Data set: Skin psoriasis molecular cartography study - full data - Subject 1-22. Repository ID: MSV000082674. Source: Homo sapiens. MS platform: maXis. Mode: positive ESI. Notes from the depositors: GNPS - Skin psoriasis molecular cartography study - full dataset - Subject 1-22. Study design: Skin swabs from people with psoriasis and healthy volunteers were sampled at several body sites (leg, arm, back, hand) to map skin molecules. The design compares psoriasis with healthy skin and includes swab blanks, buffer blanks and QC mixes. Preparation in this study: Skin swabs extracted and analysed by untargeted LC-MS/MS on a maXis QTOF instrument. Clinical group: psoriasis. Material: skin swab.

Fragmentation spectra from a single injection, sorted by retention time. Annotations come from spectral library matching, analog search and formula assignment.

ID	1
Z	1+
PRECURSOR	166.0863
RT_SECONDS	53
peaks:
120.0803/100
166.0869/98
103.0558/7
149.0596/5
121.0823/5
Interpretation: [M+H]+ of C9H11NO2: Phenylalanine, NC(Cc1ccccc1)C(=O)O.
Ranked candidates for C9H11NO2 [M+H]+: Phenylalanine, NC(Cc1ccccc1)C(=O)O, p=93%; not listed, p=7%

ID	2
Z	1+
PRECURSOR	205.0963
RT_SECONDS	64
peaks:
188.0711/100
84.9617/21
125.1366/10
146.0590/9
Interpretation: C11H13N2O2+; most likely C11H12N2O2 as [M+H]+. No structure assigned.

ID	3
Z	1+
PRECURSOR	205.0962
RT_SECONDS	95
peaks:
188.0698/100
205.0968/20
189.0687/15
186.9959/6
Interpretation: C11H12N2O2, seen as [M+H]+. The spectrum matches Tryptophan, c1ccc2c(CC(N)C(=O)O)c[nH]c2c1 (MSI level 2).

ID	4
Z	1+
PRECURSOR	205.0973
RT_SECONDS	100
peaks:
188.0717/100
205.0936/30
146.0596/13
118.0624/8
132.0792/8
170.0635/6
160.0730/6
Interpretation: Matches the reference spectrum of Tryptophan. Formula C11H12N2O2, ion [M+H]+, structure NC(Cc1c[nH]c2ccccc12)C(=O)O. The spectrum does not separate it from O=C(O)CNCc1c[nH]c2ccccc12.

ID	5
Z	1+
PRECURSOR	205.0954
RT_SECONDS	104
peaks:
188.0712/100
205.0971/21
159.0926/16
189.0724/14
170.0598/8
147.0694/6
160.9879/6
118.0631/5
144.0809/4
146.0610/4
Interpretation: [M+H]+ of C11H12N2O2. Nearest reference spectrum Tryptophan, NC(Cc1c[nH]c2ccccc12)C(=O)O; the fit is partial, so an isomer is as likely. Alternative with the same formula: O=C(O)CNCc1c[nH]c2ccccc12.

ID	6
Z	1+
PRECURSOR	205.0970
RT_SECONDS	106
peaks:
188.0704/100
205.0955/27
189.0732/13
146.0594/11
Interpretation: [M+H]+, C11H12N2O2, NC(Cc1c[nH]c2ccccc12)C(=O)O, Tryptophan [level 2] The isomer O=C(O)CNCc1c[nH]c2ccccc12 fits about as well.

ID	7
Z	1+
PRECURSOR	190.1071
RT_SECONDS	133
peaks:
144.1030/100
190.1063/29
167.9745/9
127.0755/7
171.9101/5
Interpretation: The ion is C8H16NO4+. Likely class: Carboxylic acids and derivatives.

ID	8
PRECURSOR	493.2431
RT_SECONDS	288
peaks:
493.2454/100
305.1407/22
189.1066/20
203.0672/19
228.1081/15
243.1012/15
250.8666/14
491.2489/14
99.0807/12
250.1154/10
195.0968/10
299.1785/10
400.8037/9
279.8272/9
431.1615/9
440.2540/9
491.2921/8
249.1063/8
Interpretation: Unknown.

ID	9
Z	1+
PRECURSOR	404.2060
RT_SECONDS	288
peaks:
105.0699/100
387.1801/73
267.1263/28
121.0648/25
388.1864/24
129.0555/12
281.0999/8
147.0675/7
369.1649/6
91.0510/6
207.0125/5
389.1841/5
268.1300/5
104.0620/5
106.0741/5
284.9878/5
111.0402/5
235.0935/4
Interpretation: The ion is C22H30NO6+.

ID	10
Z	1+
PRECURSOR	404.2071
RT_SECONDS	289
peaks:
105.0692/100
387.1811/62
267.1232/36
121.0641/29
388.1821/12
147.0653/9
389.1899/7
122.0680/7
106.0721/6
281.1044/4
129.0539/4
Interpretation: C22H30NO6+; most likely C22H26O6 as [M+NH4]+. No structure assigned.
Ranked candidates for C22H26O6 [M+NH4]+: Cc1ccc(C2OC3COC(c4ccc(C)cc4)OC3C(C(O)CO)O2)cc1, p=47%; Cc1cccc(C2OC3COC(c4cccc(C)c4)OC3C(C(O)CO)O2)c1, p=6%; Cc1ccccc1C1OC2COC(c3ccccc3C)OC2C(C(O)CO)O1, p=5%; Cc1ccc(C2OCC(C3OC(c4ccc(C)cc4)OC3C(O)CO)O2)cc1, p=4%; not listed, p=38%

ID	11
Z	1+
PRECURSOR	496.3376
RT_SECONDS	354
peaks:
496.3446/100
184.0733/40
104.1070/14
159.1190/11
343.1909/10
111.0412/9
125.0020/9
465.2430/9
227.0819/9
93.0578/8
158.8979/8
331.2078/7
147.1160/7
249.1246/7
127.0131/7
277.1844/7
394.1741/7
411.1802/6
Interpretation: lysophosphatidylcholine; LPC 16:0; C24H50NO7P; [M+H]+. Branching and the place of the chain on the backbone are not determined.

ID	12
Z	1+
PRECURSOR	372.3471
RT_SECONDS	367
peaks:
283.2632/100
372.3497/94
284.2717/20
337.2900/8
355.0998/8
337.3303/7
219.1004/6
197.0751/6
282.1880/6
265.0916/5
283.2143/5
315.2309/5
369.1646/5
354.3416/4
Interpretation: The ion is C22H46NO3+.

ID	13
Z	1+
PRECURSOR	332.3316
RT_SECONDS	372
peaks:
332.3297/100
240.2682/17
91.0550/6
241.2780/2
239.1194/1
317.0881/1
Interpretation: Benzyl-dimethyl-tetradecylammonium, CCCCCCCCCCCCCC[N+](C)(C)Cc1ccccc1 or a close isomer (C23H42N, [M]+).
Ranked candidates for C23H42N [M]+: Benzyl-dimethyl-tetradecylammonium, CCCCCCCCCCCCCC[N+](C)(C)Cc1ccccc1, p=96%; not listed, p=4%

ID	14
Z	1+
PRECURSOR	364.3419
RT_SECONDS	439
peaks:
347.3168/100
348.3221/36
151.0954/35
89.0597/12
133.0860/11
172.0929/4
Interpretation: C20H46NO4+; most likely C20H42O4 as [M+NH4]+. No structure assigned. Likely class: Organooxygen compounds.
Ranked candidates for C20H42O4 [M+NH4]+: 2-[2-(2-tetradecoxyethoxy)ethoxy]ethanol, CCCCCCCCCCCCCCOCCOCCOCCO, p=47%; not listed, p=53%

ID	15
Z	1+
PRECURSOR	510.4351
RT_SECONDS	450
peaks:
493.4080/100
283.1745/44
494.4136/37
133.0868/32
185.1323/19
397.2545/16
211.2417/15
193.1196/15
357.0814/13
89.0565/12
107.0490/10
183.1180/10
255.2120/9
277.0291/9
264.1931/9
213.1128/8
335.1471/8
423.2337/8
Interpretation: The ion is C27H60NO7+. Another ion of the same compound would help confirm this.

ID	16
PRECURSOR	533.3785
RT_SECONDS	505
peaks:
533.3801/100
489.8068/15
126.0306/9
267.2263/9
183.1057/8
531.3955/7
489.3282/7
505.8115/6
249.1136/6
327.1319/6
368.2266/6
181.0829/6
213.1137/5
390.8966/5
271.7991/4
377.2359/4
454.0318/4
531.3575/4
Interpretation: Unknown.

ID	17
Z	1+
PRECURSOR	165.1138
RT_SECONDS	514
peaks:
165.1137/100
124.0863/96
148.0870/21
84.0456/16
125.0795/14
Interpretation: The ion is C8H13N4+.

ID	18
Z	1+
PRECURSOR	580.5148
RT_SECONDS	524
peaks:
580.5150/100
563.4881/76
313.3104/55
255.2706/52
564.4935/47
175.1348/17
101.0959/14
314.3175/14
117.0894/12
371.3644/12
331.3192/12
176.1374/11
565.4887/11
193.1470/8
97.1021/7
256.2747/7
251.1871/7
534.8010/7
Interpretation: The ion is C32H70NO7+.
